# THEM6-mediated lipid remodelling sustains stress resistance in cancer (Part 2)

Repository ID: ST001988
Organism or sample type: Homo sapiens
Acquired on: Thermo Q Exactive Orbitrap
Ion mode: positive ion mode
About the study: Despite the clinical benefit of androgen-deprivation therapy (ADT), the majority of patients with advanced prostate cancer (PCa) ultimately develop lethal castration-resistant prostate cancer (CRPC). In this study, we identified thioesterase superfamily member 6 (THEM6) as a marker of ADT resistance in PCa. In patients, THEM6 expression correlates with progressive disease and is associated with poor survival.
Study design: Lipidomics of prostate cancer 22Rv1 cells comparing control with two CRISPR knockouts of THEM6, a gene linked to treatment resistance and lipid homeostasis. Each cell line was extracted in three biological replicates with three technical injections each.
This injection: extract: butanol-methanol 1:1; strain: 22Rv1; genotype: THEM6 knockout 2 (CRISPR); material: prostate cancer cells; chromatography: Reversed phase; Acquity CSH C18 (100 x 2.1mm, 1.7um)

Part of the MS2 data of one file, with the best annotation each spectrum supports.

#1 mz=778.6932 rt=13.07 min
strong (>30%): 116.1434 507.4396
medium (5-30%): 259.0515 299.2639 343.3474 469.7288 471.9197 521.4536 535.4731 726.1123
No annotation.

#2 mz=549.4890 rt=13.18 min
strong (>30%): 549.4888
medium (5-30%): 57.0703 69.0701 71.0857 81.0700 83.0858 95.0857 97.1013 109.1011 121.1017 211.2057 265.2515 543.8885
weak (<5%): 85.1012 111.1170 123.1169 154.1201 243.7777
Ion C35H65O4+, likely [M+H-H2O]+ of C35H66O5; structure open. Likely class: Glycerolipids. (p = 0.96).
Assigned peaks: m/z 57.0703 C4H9+ | m/z 69.0701 C5H9+ | m/z 71.0857 C5H11+ | m/z 81.0700 C6H9+ | m/z 83.0858 C6H11+ | m/z 85.1012 C6H13+ | m/z 95.0857 C7H11+ | m/z 97.1013 C7H13+ | m/z 109.1011 C8H13+ | m/z 111.1170 C8H15+ | m/z 121.1017 C9H13+ | m/z 123.1169 C9H15+ | m/z 211.2057 C14H27O+ | m/z 549.4888 precursor

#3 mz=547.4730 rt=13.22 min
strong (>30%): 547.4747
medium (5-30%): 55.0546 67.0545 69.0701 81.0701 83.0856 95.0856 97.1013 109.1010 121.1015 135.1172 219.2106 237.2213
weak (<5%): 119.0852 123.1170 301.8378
Ion formula C35H63O4+; adduct and structure open. Likely class: Glycerolipids. (p = 0.99).
Assigned peaks: m/z 55.0546 C4H7+ | m/z 67.0545 C5H7+ | m/z 69.0701 C5H9+ | m/z 81.0701 C6H9+ | m/z 83.0856 C6H11+ | m/z 95.0856 C7H11+ | m/z 97.1013 C7H13+ | m/z 109.1010 C8H13+ | m/z 119.0852 C9H11+ | m/z 121.1015 C9H13+ | m/z 123.1170 C9H15+ | m/z 135.1172 C10H15+ | m/z 219.2106 C16H27+ | m/z 237.2213 C16H29O+ | m/z 547.4747 precursor

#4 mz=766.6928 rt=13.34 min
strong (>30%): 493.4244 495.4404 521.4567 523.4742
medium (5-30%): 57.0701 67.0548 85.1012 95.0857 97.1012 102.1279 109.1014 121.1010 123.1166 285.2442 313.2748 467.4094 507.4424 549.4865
[M+NH4]+ of TG 44:1, C47H88O6 (rule-based lipid annotation).
Assigned peaks: m/z 57.0701 C4H9+ | m/z 67.0548 C5H7+ | m/z 85.1012 C6H13+ | m/z 95.0857 C7H11+ | m/z 97.1012 C7H13+ | m/z 102.1279 C6H16N+ | m/z 109.1014 C8H13+ | m/z 121.1010 C9H13+ | m/z 123.1166 C9H15+ | m/z 313.2748 C19H37O3+ | m/z 467.4094 C29H55O4+ | m/z 493.4244 C31H57O4+ | m/z 495.4404 C31H59O4+ | m/z 507.4424 C32H59O4+ | m/z 521.4567 C33H61O4+ | m/z 523.4742 C33H63O4+ | m/z 549.4865 C35H65O4+

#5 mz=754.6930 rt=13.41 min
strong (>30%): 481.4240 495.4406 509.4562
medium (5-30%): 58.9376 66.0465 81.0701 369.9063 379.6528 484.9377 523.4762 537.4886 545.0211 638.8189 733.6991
triacylglycerol; TG 43:0; C46H88O6; [M+NH4]+.
Assigned peaks: m/z 81.0701 C6H9+ | m/z 481.4240 C30H57O4+ | m/z 495.4406 C31H59O4+ | m/z 509.4562 C32H61O4+ | m/z 537.4886 C34H65O4+

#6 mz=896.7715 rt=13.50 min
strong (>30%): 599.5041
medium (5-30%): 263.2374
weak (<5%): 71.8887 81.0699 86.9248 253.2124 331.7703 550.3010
[M+NH4]+ of TG 54:6, C57H98O6 (rule-based lipid annotation). Sum composition; the individual chains are not resolved.
Assigned peaks: m/z 81.0699 C6H9+ | m/z 263.2374 C18H31O+ | m/z 599.5041 C39H67O4+

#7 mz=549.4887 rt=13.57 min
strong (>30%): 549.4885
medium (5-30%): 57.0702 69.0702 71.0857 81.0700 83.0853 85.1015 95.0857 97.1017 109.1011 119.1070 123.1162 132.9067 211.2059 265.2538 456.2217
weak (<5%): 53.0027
Ion formula C35H65O4+; adduct and structure open. Likely class: Glycerolipids. (p = 0.99).
Assigned peaks: m/z 53.0027 C3HO+ | m/z 57.0702 C4H9+ | m/z 69.0702 C5H9+ | m/z 71.0857 C5H11+ | m/z 81.0700 C6H9+ | m/z 83.0853 C6H11+ | m/z 85.1015 C6H13+ | m/z 95.0857 C7H11+ | m/z 97.1017 C7H13+ | m/z 109.1011 C8H13+ | m/z 119.1070 C6H15O2+ | m/z 123.1162 C9H15+ | m/z 211.2059 C14H27O+ | m/z 265.2538 C18H33O+ | m/z 549.4885 precursor

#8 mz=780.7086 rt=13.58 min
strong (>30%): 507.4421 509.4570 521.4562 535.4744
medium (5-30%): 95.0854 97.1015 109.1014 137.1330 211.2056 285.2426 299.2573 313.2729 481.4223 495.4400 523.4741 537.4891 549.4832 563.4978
[M+NH4]+ of TG 45:1, C48H90O6 (rule-based lipid annotation).
Assigned peaks: m/z 95.0854 C7H11+ | m/z 97.1015 C7H13+ | m/z 109.1014 C8H13+ | m/z 137.1330 C10H17+ | m/z 211.2056 C14H27O+ | m/z 285.2426 C17H33O3+ | m/z 299.2573 C18H35O3+ | m/z 313.2729 C19H37O3+ | m/z 495.4400 C31H59O4+ | m/z 507.4421 C32H59O4+ | m/z 509.4570 C32H61O4+ | m/z 521.4562 C33H61O4+ | m/z 523.4741 C33H63O4+ | m/z 535.4744 C34H63O4+ | m/z 537.4891 C34H65O4+

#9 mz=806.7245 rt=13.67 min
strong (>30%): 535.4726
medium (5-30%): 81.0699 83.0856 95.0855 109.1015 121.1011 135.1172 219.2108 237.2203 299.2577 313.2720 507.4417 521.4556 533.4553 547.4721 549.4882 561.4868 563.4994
triacylglycerol; TG 47:2; C50H92O6; [M+NH4]+. Only the total of carbons and double bonds is known.
Assigned peaks: m/z 81.0699 C6H9+ | m/z 83.0856 C6H11+ | m/z 95.0855 C7H11+ | m/z 109.1015 C8H13+ | m/z 121.1011 C9H13+ | m/z 135.1172 C10H15+ | m/z 219.2108 C16H27+ | m/z 299.2577 C18H35O3+ | m/z 507.4417 C32H59O4+ | m/z 521.4556 C33H61O4+ | m/z 533.4553 C34H61O4+ | m/z 535.4726 C34H63O4+ | m/z 547.4721 C35H63O4+ | m/z 549.4882 C35H65O4+ | m/z 561.4868 C36H65O4+

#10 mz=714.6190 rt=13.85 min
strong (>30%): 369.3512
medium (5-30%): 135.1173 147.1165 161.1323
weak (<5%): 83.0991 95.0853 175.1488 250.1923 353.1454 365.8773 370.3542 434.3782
Fragments are those of a cholesteryl ester. Mass fits CE 22:6, C49H76O2, as [M+NH4]+.
Assigned peaks: m/z 95.0853 C7H11+ | m/z 135.1173 C10H15+ | m/z 147.1165 C11H15+ | m/z 161.1323 C12H17+ | m/z 175.1488 C13H19+ | m/z 369.3512 C27H45+

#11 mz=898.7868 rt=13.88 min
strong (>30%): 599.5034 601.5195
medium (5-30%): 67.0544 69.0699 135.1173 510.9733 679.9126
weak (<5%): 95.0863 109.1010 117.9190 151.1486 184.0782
[M+NH4]+ of TG 54:5, C57H100O6 (rule-based lipid annotation). Sum composition; the individual chains are not resolved.
Assigned peaks: m/z 67.0544 C5H7+ | m/z 69.0699 C5H9+ | m/z 95.0863 C7H11+ | m/z 109.1010 C8H13+ | m/z 135.1173 C10H15+ | m/z 151.1486 C11H19+ | m/z 599.5034 C39H67O4+ | m/z 601.5195 C39H69O4+

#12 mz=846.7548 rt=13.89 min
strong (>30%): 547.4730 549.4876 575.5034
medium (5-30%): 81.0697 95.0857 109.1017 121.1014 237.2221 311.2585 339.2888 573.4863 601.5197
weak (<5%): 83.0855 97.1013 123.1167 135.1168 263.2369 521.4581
triacylglycerol; TG 50:3; C53H96O6; [M+NH4]+. Sum composition; the individual chains are not resolved.
Assigned peaks: m/z 81.0697 C6H9+ | m/z 83.0855 C6H11+ | m/z 95.0857 C7H11+ | m/z 109.1017 C8H13+ | m/z 121.1014 C9H13+ | m/z 135.1168 C10H15+ | m/z 237.2221 C16H29O+ | m/z 311.2585 C19H35O3+ | m/z 339.2888 C21H39O3+ | m/z 547.4730 C35H63O4+ | m/z 549.4876 C35H65O4+ | m/z 573.4863 C37H65O4+ | m/z 575.5034 C37H67O4+ | m/z 601.5197 C39H69O4+

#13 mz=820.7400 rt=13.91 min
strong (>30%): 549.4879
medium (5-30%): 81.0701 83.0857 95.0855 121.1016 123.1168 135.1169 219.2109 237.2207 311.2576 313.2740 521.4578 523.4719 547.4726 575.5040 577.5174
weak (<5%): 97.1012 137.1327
[M+NH4]+ of TG 48:2, C51H94O6 (rule-based lipid annotation).
Assigned peaks: m/z 81.0701 C6H9+ | m/z 83.0857 C6H11+ | m/z 95.0855 C7H11+ | m/z 97.1012 C7H13+ | m/z 121.1016 C9H13+ | m/z 123.1168 C9H15+ | m/z 135.1169 C10H15+ | m/z 219.2109 C16H27+ | m/z 237.2207 C16H29O+ | m/z 311.2576 C19H35O3+ | m/z 313.2740 C19H37O3+ | m/z 521.4578 C33H61O4+ | m/z 523.4719 C33H63O4+ | m/z 547.4726 C35H63O4+ | m/z 549.4879 C35H65O4+ | m/z 575.5040 C37H67O4+ | m/z 577.5174 C37H69O4+

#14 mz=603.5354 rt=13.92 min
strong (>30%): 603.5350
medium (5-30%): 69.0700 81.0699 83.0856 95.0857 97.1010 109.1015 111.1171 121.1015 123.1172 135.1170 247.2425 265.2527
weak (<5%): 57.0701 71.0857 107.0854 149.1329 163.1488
Ion C39H71O4+, likely [M+H-H2O]+ of C39H72O5; structure open. Likely class: Glycerolipids. (p = 0.99).
Assigned peaks: m/z 57.0701 C4H9+ | m/z 69.0700 C5H9+ | m/z 71.0857 C5H11+ | m/z 81.0699 C6H9+ | m/z 83.0856 C6H11+ | m/z 95.0857 C7H11+ | m/z 97.1010 C7H13+ | m/z 107.0854 C8H11+ | m/z 109.1015 C8H13+ | m/z 111.1171 C8H15+ | m/z 121.1015 C9H13+ | m/z 123.1172 C9H15+ | m/z 135.1170 C10H15+ | m/z 149.1329 C11H17+ | m/z 163.1488 C12H19+ | m/z 247.2425 C18H31+ | m/z 265.2527 C18H33O+ | m/z 603.5350 precursor

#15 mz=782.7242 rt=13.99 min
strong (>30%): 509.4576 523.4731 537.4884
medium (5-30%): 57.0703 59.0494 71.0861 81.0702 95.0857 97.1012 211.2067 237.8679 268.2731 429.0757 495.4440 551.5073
[M+NH4]+ of TG 45:0, C48H92O6 (rule-based lipid annotation). Only the total of carbons and double bonds is known.
Assigned peaks: m/z 57.0703 C4H9+ | m/z 59.0494 C3H7O+ | m/z 71.0861 C5H11+ | m/z 81.0702 C6H9+ | m/z 95.0857 C7H11+ | m/z 97.1012 C7H13+ | m/z 211.2067 C14H27O+ | m/z 509.4576 C32H61O4+ | m/z 523.4731 C33H63O4+ | m/z 537.4884 C34H65O4+

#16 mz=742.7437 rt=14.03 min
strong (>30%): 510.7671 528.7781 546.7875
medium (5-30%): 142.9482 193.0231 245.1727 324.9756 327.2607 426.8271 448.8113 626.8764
No annotation.

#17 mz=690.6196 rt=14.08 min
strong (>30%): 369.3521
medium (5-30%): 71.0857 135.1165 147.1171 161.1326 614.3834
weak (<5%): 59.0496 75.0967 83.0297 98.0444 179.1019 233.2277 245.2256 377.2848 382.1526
Level 3: CE 20:4 | C47H76O2 | [M+NH4]+. The chain is known only by its carbons and double bonds.
Assigned peaks: m/z 59.0496 C3H7O+ | m/z 71.0857 C5H11+ | m/z 135.1165 C10H15+ | m/z 147.1171 C11H15+ | m/z 161.1326 C12H17+ | m/z 245.2256 C18H29+ | m/z 369.3521 C27H45+ | m/z 377.2848 C27H37O+

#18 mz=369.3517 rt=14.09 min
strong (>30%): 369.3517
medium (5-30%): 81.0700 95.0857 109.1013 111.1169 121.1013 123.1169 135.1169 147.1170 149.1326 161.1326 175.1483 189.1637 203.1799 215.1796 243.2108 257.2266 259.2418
Ion formula C27H45+; adduct and structure open. Likely class: Steroids and steroid derivatives. (p = 1.00).
Assigned peaks: m/z 81.0700 C6H9+ | m/z 95.0857 C7H11+ | m/z 109.1013 C8H13+ | m/z 111.1169 C8H15+ | m/z 121.1013 C9H13+ | m/z 123.1169 C9H15+ | m/z 135.1169 C10H15+ | m/z 147.1170 C11H15+ | m/z 149.1326 C11H17+ | m/z 161.1326 C12H17+ | m/z 175.1483 C13H19+ | m/z 189.1637 C14H21+ | m/z 203.1799 C15H23+ | m/z 215.1796 C16H23+ | m/z 243.2108 C18H27+ | m/z 257.2266 C19H29+ | m/z 259.2418 C19H31+ | m/z 369.3517 precursor

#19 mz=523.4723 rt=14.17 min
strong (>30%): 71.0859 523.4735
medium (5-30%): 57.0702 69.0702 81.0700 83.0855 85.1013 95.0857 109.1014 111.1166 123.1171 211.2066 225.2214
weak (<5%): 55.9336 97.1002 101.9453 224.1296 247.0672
Ion formula C33H63O4+; adduct and structure open. (p = 1.00).
Assigned peaks: m/z 57.0702 C4H9+ | m/z 69.0702 C5H9+ | m/z 71.0859 C5H11+ | m/z 81.0700 C6H9+ | m/z 83.0855 C6H11+ | m/z 85.1013 C6H13+ | m/z 95.0857 C7H11+ | m/z 109.1014 C8H13+ | m/z 111.1166 C8H15+ | m/z 123.1171 C9H15+ | m/z 211.2066 C14H27O+ | m/z 225.2214 C15H29O+ | m/z 523.4735 precursor

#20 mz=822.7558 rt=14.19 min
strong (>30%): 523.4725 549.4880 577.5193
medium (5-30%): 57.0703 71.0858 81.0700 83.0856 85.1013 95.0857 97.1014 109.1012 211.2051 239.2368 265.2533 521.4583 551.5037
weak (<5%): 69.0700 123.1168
[M+NH4]+ of TG 48:1, C51H96O6 (rule-based lipid annotation).
Assigned peaks: m/z 57.0703 C4H9+ | m/z 71.0858 C5H11+ | m/z 81.0700 C6H9+ | m/z 83.0856 C6H11+ | m/z 85.1013 C6H13+ | m/z 95.0857 C7H11+ | m/z 97.1014 C7H13+ | m/z 109.1012 C8H13+ | m/z 123.1168 C9H15+ | m/z 211.2051 C14H27O+ | m/z 239.2368 C16H31O+ | m/z 265.2533 C18H33O+ | m/z 521.4583 C33H61O4+ | m/z 523.4725 C33H63O4+ | m/z 549.4880 C35H65O4+ | m/z 551.5037 C35H67O4+ | m/z 577.5193 C37H69O4+

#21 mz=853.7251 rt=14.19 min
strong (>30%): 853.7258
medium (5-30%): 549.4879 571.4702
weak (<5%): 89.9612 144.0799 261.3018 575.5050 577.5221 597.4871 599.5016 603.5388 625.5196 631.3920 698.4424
Ion C53H98NaO6+, likely [M+Na]+ of C53H98O6; structure open. Likely class: Glycerolipids. (p = 0.97).
Assigned peaks: m/z 575.5050 C37H67O4+ | m/z 577.5221 C37H69O4+ | m/z 597.4871 C37H66NaO4+ | m/z 625.5196 C39H70NaO4+ | m/z 853.7258 precursor

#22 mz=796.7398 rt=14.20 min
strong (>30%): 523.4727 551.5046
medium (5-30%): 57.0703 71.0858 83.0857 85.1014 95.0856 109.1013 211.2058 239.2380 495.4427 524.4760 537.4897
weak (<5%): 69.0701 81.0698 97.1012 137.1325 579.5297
Lipid: TG 46:0 (C49H94O6, [M+NH4]+).
Assigned peaks: m/z 57.0703 C4H9+ | m/z 69.0701 C5H9+ | m/z 71.0858 C5H11+ | m/z 83.0857 C6H11+ | m/z 85.1014 C6H13+ | m/z 95.0856 C7H11+ | m/z 109.1013 C8H13+ | m/z 211.2058 C14H27O+ | m/z 239.2380 C16H31O+ | m/z 495.4427 C31H59O4+ | m/z 523.4727 C33H63O4+ | m/z 537.4897 C34H65O4+ | m/z 551.5046 C35H67O4+

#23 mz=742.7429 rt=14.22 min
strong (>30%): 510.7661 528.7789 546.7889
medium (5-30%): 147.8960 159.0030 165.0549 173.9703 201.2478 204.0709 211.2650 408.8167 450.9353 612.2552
Not annotated.

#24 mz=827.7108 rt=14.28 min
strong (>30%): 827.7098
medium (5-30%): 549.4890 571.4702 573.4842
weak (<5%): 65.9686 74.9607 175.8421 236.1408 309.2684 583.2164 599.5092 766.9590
Ion C51H96NaO6+, likely [M+Na]+ of C51H96O6; structure open. (p = 0.92).
Assigned peaks: m/z 236.1408 C14H20O3+• | m/z 549.4890 C35H65O4+ | m/z 571.4702 C35H64NaO4+ | m/z 573.4842 C35H66NaO4+ | m/z 827.7098 precursor

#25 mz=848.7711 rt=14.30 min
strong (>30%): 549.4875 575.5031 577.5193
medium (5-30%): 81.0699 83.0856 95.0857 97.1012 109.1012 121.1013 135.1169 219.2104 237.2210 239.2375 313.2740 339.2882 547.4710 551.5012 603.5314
triacylglycerol; TG 50:2; C53H98O6; [M+NH4]+. Sum composition; the individual chains are not resolved.
Assigned peaks: m/z 81.0699 C6H9+ | m/z 83.0856 C6H11+ | m/z 95.0857 C7H11+ | m/z 97.1012 C7H13+ | m/z 109.1012 C8H13+ | m/z 121.1013 C9H13+ | m/z 135.1169 C10H15+ | m/z 219.2104 C16H27+ | m/z 237.2210 C16H29O+ | m/z 239.2375 C16H31O+ | m/z 313.2740 C19H37O3+ | m/z 339.2882 C21H39O3+ | m/z 547.4710 C35H63O4+ | m/z 549.4875 C35H65O4+ | m/z 575.5031 C37H67O4+ | m/z 577.5193 C37H69O4+

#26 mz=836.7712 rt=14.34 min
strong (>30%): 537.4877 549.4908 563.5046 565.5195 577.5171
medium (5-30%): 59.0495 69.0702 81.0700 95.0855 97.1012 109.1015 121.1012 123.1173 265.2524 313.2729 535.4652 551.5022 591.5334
Level 3: TG 49:1 | C52H98O6 | [M+NH4]+. Sum composition; the individual chains are not resolved.
Assigned peaks: m/z 59.0495 C3H7O+ | m/z 69.0702 C5H9+ | m/z 81.0700 C6H9+ | m/z 95.0855 C7H11+ | m/z 97.1012 C7H13+ | m/z 109.1015 C8H13+ | m/z 121.1012 C9H13+ | m/z 123.1173 C9H15+ | m/z 265.2524 C18H33O+ | m/z 313.2729 C19H37O3+ | m/z 537.4877 C34H65O4+ | m/z 551.5022 C35H67O4+ | m/z 563.5046 C36H67O4+ | m/z 565.5195 C36H69O4+ | m/z 577.5171 C37H69O4+ | m/z 591.5334 C38H71O4+

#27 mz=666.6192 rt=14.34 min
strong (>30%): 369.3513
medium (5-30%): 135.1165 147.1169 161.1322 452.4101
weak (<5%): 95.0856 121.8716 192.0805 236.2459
Fragments are those of a cholesteryl ester. Mass fits CE 18:2, C45H76O2, as [M+NH4]+. The chain is known only by its carbons and double bonds.
Assigned peaks: m/z 95.0856 C7H11+ | m/z 135.1165 C10H15+ | m/z 147.1169 C11H15+ | m/z 161.1322 C12H17+ | m/z 369.3513 C27H45+

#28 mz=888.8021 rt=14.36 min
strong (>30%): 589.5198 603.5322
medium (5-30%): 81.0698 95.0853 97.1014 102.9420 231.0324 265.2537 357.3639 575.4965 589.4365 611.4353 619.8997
Level 3: TG 53:3 | C56H102O6 | [M+NH4]+. Only the total of carbons and double bonds is known.
Assigned peaks: m/z 81.0698 C6H9+ | m/z 95.0853 C7H11+ | m/z 97.1014 C7H13+ | m/z 265.2537 C18H33O+ | m/z 589.5198 C38H69O4+

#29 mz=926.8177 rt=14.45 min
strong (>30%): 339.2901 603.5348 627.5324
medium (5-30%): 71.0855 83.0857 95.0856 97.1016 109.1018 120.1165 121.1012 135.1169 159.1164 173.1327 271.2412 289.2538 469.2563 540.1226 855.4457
Level 3: TG 56:5 | C59H104O6 | [M+NH4]+.
Assigned peaks: m/z 71.0855 C5H11+ | m/z 83.0857 C6H11+ | m/z 95.0856 C7H11+ | m/z 97.1016 C7H13+ | m/z 109.1018 C8H13+ | m/z 121.1012 C9H13+ | m/z 135.1169 C10H15+ | m/z 159.1164 C12H15+ | m/z 173.1327 C13H17+ | m/z 271.2412 C20H31+ | m/z 289.2538 C20H33O+ | m/z 339.2901 C21H39O3+ | m/z 603.5348 C39H71O4+ | m/z 627.5324 C41H71O4+
